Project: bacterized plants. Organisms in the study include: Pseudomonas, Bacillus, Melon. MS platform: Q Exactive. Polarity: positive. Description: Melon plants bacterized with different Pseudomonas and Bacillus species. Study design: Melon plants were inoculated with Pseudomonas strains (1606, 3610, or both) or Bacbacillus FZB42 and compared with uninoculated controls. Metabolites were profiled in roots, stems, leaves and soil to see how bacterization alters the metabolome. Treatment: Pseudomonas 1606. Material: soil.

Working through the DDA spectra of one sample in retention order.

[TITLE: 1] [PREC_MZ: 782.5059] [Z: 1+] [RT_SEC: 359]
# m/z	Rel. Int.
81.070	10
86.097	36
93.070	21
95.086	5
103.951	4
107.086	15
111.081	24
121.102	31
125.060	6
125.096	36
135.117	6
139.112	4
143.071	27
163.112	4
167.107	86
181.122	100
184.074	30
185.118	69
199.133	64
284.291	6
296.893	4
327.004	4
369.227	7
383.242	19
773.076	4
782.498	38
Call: Ion formula C42H72NO12+; adduct and structure open.
Peak formulas, by exact mass: 81.070: C6H9+; 93.070: C7H9+; 95.086: C7H11+; 107.086: C8H11+; 111.081: C7H11O+; 125.060: C7H9O2+; 125.096: C8H13O+; 135.117: C10H15+; 143.071: C7H11O3+; 163.112: C11H15O+; 167.107: C10H15O2+; 181.122: C11H17O2+; 184.074: C9H12O4+•; 185.118: C10H17O3+; 199.133: C11H19O3+; 369.227: C20H33O6+; 383.242: C21H35O6+; 782.498: C42H72NO12+ precursor

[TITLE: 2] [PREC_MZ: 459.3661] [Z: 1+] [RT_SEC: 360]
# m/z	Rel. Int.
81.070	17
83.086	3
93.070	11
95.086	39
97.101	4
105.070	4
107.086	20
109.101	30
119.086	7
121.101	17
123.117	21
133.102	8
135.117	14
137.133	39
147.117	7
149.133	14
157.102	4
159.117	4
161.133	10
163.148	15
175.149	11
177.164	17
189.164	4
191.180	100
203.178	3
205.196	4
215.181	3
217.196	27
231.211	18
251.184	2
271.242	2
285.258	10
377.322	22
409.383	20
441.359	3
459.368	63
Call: Ion C30H51OS+; neutral C30H50OS, RDBE 6; structure open.
Peak formulas, by exact mass: 81.070: C6H9+; 93.070: C7H9+; 95.086: C7H11+; 107.086: C8H11+; 109.101: C8H13+; 119.086: C9H11+; 123.117: C9H15+; 133.102: C10H13+; 135.117: C10H15+; 137.133: C10H17+; 147.117: C11H15+; 149.133: C11H17+; 161.133: C12H17+; 163.148: C12H19+; 175.149: C13H19+; 177.164: C13H21+; 191.180: C14H23+; 205.196: C15H25+; 217.196: C16H25+; 231.211: C17H27+; 285.258: C21H33+ (loss of C9H18OS); 377.322: C28H41+ (loss of C2H10OS); 409.383: C30H49+ (loss of H2OS); 459.368: C30H51OS+ precursor

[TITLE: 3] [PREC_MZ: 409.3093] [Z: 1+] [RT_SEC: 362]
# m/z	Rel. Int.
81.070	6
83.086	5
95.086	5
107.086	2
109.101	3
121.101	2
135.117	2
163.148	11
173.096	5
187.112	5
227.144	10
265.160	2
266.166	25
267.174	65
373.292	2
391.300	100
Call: Level 4: C28H41O2+.
Peak formulas, by exact mass: 81.070: C6H9+; 83.086: C6H11+; 95.086: C7H11+; 163.148: C12H19+; 173.096: C12H13O+; 187.112: C13H15O+; 227.144: C16H19O+ (loss of C12H22O); 266.166: C19H22O+•; 267.174: C19H23O+ (loss of C9H18O); 391.300: C28H39O+ (loss of H2O)

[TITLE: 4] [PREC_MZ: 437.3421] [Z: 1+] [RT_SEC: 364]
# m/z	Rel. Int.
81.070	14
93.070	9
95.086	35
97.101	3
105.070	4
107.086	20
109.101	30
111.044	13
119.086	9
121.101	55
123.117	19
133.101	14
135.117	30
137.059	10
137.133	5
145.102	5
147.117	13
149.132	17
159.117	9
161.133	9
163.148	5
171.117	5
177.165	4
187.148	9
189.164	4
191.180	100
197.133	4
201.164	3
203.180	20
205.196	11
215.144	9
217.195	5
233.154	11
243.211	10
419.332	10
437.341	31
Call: Ion formula C30H45O2+; adduct and structure open. Likely class: Prenol lipids.
Peak formulas, by exact mass: 81.070: C6H9+; 93.070: C7H9+; 95.086: C7H11+; 105.070: C8H9+; 107.086: C8H11+; 109.101: C8H13+; 111.044: C6H7O2+; 119.086: C9H11+; 123.117: C9H15+; 133.101: C10H13+; 135.117: C10H15+; 137.059: C8H9O2+; 137.133: C10H17+; 145.102: C11H13+; 147.117: C11H15+; 149.132: C11H17+; 159.117: C12H15+; 161.133: C12H17+; 163.148: C12H19+; 171.117: C13H15+; 177.165: C13H21+; 187.148: C14H19+; 191.180: C14H23+; 203.180: C15H23+; 205.196: C15H25+; 215.144: C15H19O+; 217.195: C16H25+; 233.154: C15H21O2+; 243.211: C18H27+ (loss of C12H18O2); 419.332: C30H43O+ (loss of H2O); 437.341: C30H45O2+ precursor

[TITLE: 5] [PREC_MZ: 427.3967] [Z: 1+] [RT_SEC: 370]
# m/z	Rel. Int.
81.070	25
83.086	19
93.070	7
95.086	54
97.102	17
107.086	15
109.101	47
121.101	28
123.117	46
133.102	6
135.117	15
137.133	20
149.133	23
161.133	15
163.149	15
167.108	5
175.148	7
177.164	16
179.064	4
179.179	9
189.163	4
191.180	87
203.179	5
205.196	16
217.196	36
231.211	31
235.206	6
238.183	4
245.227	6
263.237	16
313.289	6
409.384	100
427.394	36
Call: Ion C30H51O+, likely [M+H]+ of C30H50O; structure open.
Peak formulas, by exact mass: 81.070: C6H9+; 83.086: C6H11+; 93.070: C7H9+; 95.086: C7H11+; 97.102: C7H13+; 107.086: C8H11+; 109.101: C8H13+; 123.117: C9H15+; 133.102: C10H13+; 135.117: C10H15+; 137.133: C10H17+; 149.133: C11H17+; 161.133: C12H17+; 163.149: C12H19+; 175.148: C13H19+; 177.164: C13H21+; 179.179: C13H23+; 189.163: C14H21+; 191.180: C14H23+; 203.179: C15H23+; 205.196: C15H25+; 217.196: C16H25+; 231.211: C17H27+ (loss of C13H24O); 235.206: C16H27O+ (loss of C14H24); 245.227: C18H29+ (loss of C12H22O); 263.237: C18H31O+ (loss of C12H20); 313.289: C23H37+ (loss of C7H14O); 409.384: C30H49+ (loss of H2O); 427.394: C30H51O+ precursor

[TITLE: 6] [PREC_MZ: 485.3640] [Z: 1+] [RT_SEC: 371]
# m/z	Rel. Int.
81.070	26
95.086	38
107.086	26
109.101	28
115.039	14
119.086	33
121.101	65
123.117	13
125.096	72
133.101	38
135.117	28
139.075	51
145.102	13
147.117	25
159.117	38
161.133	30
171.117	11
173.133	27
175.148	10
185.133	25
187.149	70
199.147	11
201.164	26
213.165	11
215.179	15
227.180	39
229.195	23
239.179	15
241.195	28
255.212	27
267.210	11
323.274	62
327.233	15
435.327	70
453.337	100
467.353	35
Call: Ion formula C31H49O4+; adduct and structure open.
Peak formulas, by exact mass: 81.070: C6H9+; 95.086: C7H11+; 107.086: C8H11+; 109.101: C8H13+; 115.039: C5H7O3+; 119.086: C9H11+; 123.117: C9H15+; 125.096: C8H13O+; 133.101: C10H13+; 135.117: C10H15+; 139.075: C8H11O2+; 145.102: C11H13+; 147.117: C11H15+; 159.117: C12H15+; 161.133: C12H17+; 171.117: C13H15+; 173.133: C13H17+; 175.148: C13H19+; 185.133: C14H17+; 187.149: C14H19+; 199.147: C15H19+; 201.164: C15H21+; 213.165: C16H21+; 215.179: C16H23+; 227.180: C17H23+; 229.195: C17H25+; 239.179: C18H23+; 241.195: C18H25+; 255.212: C19H27+; 267.210: C20H27+; 323.274: C24H35+ (loss of C7H14O4); 327.233: C22H31O2+ (loss of C9H18O2); 435.327: C30H43O2+ (loss of CH6O2); 453.337: C30H45O3+ (loss of CH4O); 467.353: C31H47O3+ (loss of H2O)

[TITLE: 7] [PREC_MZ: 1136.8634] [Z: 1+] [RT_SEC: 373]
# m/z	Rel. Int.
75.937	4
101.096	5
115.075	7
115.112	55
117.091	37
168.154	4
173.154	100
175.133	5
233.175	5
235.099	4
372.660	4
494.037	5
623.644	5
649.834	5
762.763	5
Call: Unassigned.

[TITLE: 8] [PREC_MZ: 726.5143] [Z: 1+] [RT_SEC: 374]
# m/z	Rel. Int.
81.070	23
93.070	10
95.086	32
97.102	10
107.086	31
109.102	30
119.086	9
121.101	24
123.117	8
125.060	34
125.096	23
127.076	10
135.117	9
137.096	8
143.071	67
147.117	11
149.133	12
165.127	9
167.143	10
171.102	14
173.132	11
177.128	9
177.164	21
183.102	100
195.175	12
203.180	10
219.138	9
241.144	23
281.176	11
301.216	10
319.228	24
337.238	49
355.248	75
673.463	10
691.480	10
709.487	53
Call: Ion formula C40H72NO10+; adduct and structure open.
Peak formulas, by exact mass: 81.070: C6H9+; 93.070: C7H9+; 95.086: C7H11+; 97.102: C7H13+; 107.086: C8H11+; 109.102: C8H13+; 119.086: C9H11+; 123.117: C9H15+; 125.060: C7H9O2+; 125.096: C8H13O+; 127.076: C7H11O2+; 135.117: C10H15+; 137.096: C9H13O+; 143.071: C7H11O3+; 147.117: C11H15+; 149.133: C11H17+; 167.143: C11H19O+; 171.102: C9H15O3+; 173.132: C13H17+; 177.128: C12H17O+; 177.164: C13H21+; 183.102: C10H15O3+; 195.175: C13H23O+; 203.180: C15H23+; 219.138: C14H19O2+; 241.144: C13H21O4+; 281.176: C16H25O4+; 301.216: C20H29O2+; 319.228: C20H31O3+; 337.238: C20H33O4+; 355.248: C20H35O5+; 691.480: C40H67O9+ (loss of H2O + NH3); 709.487: C40H69O10+ (loss of NH3)

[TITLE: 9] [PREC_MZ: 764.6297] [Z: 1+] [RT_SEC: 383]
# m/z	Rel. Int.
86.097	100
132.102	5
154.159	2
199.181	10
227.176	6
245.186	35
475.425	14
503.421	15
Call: Unassigned.

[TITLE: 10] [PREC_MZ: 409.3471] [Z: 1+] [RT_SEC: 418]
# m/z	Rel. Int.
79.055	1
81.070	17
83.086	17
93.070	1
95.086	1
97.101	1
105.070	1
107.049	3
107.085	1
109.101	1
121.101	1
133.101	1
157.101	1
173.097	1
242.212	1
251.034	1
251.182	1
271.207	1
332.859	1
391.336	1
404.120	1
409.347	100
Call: Ion formula C29H45O+; adduct and structure open. Likely class: Steroids and steroid derivatives.
Peak formulas, by exact mass: 79.055: C6H7+; 81.070: C6H9+; 83.086: C6H11+; 93.070: C7H9+; 95.086: C7H11+; 97.101: C7H13+; 105.070: C8H9+; 107.049: C7H7O+; 107.085: C8H11+; 109.101: C8H13+; 133.101: C10H13+; 157.101: C12H13+; 271.207: C19H27O+ (loss of C10H18); 391.336: C29H43+ (loss of H2O); 409.347: C29H45O+ precursor
